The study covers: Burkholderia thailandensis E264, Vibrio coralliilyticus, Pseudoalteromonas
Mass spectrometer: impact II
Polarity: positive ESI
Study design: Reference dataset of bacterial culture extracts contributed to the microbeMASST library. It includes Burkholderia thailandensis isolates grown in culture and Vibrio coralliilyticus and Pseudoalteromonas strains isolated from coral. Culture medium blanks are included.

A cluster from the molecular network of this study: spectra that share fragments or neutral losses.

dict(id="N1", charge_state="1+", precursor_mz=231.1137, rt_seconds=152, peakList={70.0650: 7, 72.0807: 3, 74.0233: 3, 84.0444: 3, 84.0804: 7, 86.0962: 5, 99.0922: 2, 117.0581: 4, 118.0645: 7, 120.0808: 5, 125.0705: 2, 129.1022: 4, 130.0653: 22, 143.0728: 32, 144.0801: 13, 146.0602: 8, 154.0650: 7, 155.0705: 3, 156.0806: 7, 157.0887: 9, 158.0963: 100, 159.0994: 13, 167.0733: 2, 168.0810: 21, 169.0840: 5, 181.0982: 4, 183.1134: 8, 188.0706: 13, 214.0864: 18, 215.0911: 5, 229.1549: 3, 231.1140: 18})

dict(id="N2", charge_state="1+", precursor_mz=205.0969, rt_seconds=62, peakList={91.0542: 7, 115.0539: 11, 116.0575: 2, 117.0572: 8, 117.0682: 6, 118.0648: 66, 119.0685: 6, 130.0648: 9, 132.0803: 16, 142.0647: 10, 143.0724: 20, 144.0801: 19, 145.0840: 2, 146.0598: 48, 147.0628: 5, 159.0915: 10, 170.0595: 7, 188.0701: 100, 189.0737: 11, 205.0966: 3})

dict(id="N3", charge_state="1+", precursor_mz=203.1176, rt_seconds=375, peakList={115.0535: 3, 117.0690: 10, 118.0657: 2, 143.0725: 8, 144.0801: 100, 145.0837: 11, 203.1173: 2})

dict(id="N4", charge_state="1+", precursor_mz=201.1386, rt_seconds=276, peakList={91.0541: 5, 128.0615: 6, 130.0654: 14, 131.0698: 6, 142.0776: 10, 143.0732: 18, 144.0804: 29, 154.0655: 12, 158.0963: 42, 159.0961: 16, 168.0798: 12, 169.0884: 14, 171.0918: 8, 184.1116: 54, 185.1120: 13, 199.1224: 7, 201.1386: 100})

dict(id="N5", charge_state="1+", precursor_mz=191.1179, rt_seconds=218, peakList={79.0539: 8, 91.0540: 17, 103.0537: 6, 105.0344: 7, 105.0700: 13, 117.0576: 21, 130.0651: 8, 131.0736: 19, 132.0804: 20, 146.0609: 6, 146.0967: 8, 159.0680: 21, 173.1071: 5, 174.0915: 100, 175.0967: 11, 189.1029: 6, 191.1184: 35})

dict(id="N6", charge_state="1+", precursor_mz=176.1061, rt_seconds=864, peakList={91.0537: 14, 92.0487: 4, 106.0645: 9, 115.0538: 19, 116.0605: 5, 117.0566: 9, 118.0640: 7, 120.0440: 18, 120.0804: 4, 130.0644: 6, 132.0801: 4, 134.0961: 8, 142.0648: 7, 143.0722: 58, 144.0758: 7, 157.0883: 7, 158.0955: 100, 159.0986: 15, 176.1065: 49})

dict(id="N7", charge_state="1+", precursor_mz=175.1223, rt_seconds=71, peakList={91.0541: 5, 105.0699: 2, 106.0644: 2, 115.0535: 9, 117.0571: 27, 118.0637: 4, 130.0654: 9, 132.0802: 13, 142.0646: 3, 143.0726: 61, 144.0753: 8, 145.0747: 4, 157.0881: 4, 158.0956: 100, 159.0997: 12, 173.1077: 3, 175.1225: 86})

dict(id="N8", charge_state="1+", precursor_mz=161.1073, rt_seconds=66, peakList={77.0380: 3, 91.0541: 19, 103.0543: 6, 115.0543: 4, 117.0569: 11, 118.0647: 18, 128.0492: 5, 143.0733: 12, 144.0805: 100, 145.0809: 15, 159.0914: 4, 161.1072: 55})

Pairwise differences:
N7 - N8: 14.0150 (+CH2)
N3 - N8: 42.0103 (+C2H2O)
N2 - N8: 43.9896 (+CO2)
N6 - N7: 0.9837 (+O -HN)
N5 - N7: 15.9956 (+O)
N4 - N7: 26.0163 (+C2H2)
N1 - N7: 55.9914 (+C2O2)

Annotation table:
N8: Formula C10H12N2, ion [M+H]+. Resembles Tryptamine (NCCc1c[nH]c2ccccc12) but not peak for peak; possibly an isomer. The spectrum does not separate it from Anatabine (C1=CCC(c2cccnc2)NC1).
N7: C11H15N2+; most likely C11H14N2 as [M+H]+. No structure assigned. Likely class: Indoles and derivatives.
N3: C12H14N2O, seen as [M+H]+. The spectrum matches N-Acetyltryptamine, CC(=O)NCCc1c[nH]c2ccccc12 (MSI level 2).
N2: Putatively Tryptophan (C11H12N2O2, [M+H]+): NC(Cc1c[nH]c2ccccc12)C(=O)O. (Organoheterocyclic compounds / Indoles and derivatives)
N6: The ion is C11H14NO+.
N5: Formula C11H14N2O, ion [M+H]+. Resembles 5-methoxytryptamine (COc1ccc2[nH]cc(CCN)c2c1) but not peak for peak; possibly an isomer. The isomer 2-Methyl-5-hydroxytryptamine (Cc1[nH]c2ccc(O)cc2c1CCN) fits about as well.
N4: C13H17N2+; most likely C13H16N2 as [M+H]+. No structure assigned.
N1: [M+H]+ of Tetrahydroharman-3-carboxylic acid (C13H14N2O2); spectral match. CC1NC(C(=O)O)Cc2c1[nH]c1ccccc21
